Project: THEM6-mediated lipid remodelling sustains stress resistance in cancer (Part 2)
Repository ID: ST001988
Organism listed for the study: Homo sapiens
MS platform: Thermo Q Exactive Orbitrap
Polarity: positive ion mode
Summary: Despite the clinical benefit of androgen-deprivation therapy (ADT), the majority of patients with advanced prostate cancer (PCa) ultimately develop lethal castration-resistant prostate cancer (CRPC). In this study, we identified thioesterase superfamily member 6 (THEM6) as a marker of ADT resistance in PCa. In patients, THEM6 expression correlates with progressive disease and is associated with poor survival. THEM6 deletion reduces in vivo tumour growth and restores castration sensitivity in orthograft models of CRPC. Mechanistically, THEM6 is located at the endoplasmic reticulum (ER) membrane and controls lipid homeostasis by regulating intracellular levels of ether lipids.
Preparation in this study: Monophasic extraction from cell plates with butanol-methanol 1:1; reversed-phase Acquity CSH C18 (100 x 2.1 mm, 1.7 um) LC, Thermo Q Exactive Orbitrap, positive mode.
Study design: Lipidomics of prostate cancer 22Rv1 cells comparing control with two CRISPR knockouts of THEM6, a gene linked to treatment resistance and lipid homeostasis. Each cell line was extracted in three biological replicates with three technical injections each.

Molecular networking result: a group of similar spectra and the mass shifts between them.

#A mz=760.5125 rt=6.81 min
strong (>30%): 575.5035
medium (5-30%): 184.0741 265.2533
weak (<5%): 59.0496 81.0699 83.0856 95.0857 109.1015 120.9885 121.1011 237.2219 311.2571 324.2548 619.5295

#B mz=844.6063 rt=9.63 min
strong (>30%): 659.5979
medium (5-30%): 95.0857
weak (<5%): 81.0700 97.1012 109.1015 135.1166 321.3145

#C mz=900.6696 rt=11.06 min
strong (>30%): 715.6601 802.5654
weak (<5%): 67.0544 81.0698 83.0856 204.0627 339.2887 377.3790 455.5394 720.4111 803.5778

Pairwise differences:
B vs A: delta m/z 84.0938, +C6H12
C vs B: delta m/z 56.0633, +C4H8

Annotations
B: Fragments are those of a phosphatidylserine. Mass fits PS 40:2, C46H86NO10P, as [M+H]+.
A: PS 34:2, C40H74NO10P, [M+H]+; phosphatidylserine by its class-specific fragments.
C: Lipid: PS 44:2 (C50H94NO10P, [M+H]+).
